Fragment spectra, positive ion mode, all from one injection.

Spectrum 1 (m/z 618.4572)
very strong (>60%) at m/z 111.0442 [C6H7O2+].
strong (25-60%) at m/z 583.4185 / 125.0963 / 189.1125 [C9H17O4+] / 83.0495 [C5H7O+] / 299.1501 [C15H23O6+] / 97.1015 [C7H13+].
medium (5-25%) at m/z 129.0547 [C6H9O3+] / 95.0859 [C7H11+] / 81.0702 [C6H9+] / 327.1827 [C20H25NO3+•] / 313.2747 [C19H37O3+] / 83.0857 [C6H11+] / 135.1169 [C10H15+].
Interpretation: Ion C33H64NO9+, likely [M+NH4]+ of C33H60O9; structure open. RT 7.8 min.

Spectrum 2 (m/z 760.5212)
very strong (>60%) at m/z 111.0442 [C6H7O2+].
strong (25-60%) at m/z 125.0963 / 97.1013 [C7H13+] / 189.1125 [C9H17O4+].
medium (5-25%) at m/z 469.2445 / 95.0857 [C7H11+] / 95.0493 [C6H7O+] / 299.1490 [C15H23O6+] / 707.4714 / 107.0856 [C8H11+] / 83.0494 [C5H7O+] / 81.0702 [C6H9+] / 83.0860 [C6H11+] / 153.0913 [C9H13O2+].
Interpretation: Ion C40H74NO12+, likely [M+NH4]+ of C40H70O12; structure open. RT 7.8 min.

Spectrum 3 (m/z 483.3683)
very strong (>60%) at m/z 209.1176 [C12H17O3+] / 167.1070 [C10H15O2+] / 81.0701 [C6H9+].
strong (25-60%) at m/z 191.1068 [C12H15O2+] / 149.0965 [C10H13O+] / 101.0598 [C5H9O2+] / 163.1123 [C11H15O+] / 111.0808 [C7H11O+].
medium (5-25%) at m/z 483.3690 [C28H51O6+ (precursor)] / 107.0855 [C8H11+] / 121.1017 / 181.1220 [C11H17O2+] / 79.0546 [C6H7+] / 97.0649 [C6H9O+].
Interpretation: Tentative composition C28H51O6+. This ion alone may not settle the call. RT 8.0 min.

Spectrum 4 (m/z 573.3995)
very strong (>60%) at m/z 111.0442 [C6H7O2+].
strong (25-60%) at m/z 125.0963 / 97.1014 [C7H13+] / 83.0494 [C5H7O+] / 189.1123 [C9H17O4+] / 299.1494 [C15H23O6+].
medium (5-25%) at m/z 81.0338 [C5H5O+] / 129.0548 [C6H9O3+] / 95.0857 [C7H11+] / 83.0858 [C6H11+] / 81.0701 [C6H9+] / 109.1014 [C8H13+] / 107.0856 [C8H11+] / 555.3930.
Interpretation: Ion C31H57O9+, likely [M+H]+ of C31H56O9; structure open. RT 7.4 min.

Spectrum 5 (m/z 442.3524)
very strong (>60%) at m/z 125.0598 [C7H9O2+] / 97.0649 [C6H9O+] / 143.0704 [C7H11O3+].
strong (25-60%) at m/z 265.2531 [C18H33O+] / 81.0702 [C6H9+] / 95.0857 [C7H11+].
medium (5-25%) at m/z 135.1169 [C10H15+] / 121.1014 / 109.1013 [C8H13+] / 83.0858 [C6H11+] / 97.1013 [C7H13+] / 247.2429 [C18H31+] / 93.0700 [C7H9+] / 79.0545 [C6H7+].
Interpretation: Ion C25H48NO5+, likely [M+NH4]+ of C25H44O5; structure open. RT 7.8 min.

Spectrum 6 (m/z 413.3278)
very strong (>60%) at m/z 413.3258 [C24H45O5+ (precursor)].
medium (5-25%) at m/z 95.0858 [C7H11+] / 81.0702 [C6H9+] / 119.0856 [C9H11+] / 109.1017 [C8H13+] / 147.1167 [C11H15+] / 107.0855 [C8H11+] / 93.0700 [C7H9+] / 133.1015 / 145.1016 [C11H13+] / 121.1015 / 105.0701 [C8H9+] / 159.1173 [C12H15+] / 187.1486 [C14H19+].
Interpretation: Formula only (level 4): ion C24H45O5+; adduct uncertain. RT 7.4 min.

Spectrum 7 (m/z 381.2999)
very strong (>60%) at m/z 381.3004 [C23H41O4+ (precursor)] / 95.0857 [C7H11+].
strong (25-60%) at m/z 81.0702 [C6H9+] / 83.0858 [C6H11+] / 97.1014 [C7H13+] / 109.1014 [C8H13+] / 121.1014.
medium (5-25%) at m/z 93.0700 [C7H9+] / 265.2531 [C18H33O+] / 135.1170 [C10H15+] / 107.0856 [C8H11+] / 123.1169 [C9H15+] / 149.1328 [C11H17+] / 111.1170 [C8H15+].
Interpretation: The ion is C23H41O4+. Likely class: Glycerolipids. RT 7.9 min.

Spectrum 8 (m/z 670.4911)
very strong (>60%) at m/z 170.1180 [C9H16NO2+].
strong (25-60%) at m/z 107.0857 [C8H11+] / 125.0960 / 97.1012 [C7H13+] / 153.0916 [C9H13O2+].
medium (5-25%) at m/z 414.2484 [C21H36NO7+] / 482.3846 [C28H52NO5+] / 81.0701 [C6H9+] / 227.1283 [C12H19O4+] / 135.0805 / 95.0856 [C7H11+] / 189.1120 [C9H17O4+] / 83.0858 [C6H11+] / 109.1014 [C8H13+].
Interpretation: Ion C37H68NO9+, likely [M+H]+ of C37H67NO9; structure open. Likely class: Glycerolipids. RT 7.9 min.

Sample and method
Species named by the depositors: Homo sapiens
MS platform: Q Exactive
Preparation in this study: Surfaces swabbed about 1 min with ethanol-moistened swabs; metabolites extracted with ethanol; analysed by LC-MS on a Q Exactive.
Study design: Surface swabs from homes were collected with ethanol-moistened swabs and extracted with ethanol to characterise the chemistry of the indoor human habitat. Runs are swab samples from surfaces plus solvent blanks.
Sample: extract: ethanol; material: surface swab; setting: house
Title: Homechem LCMS data
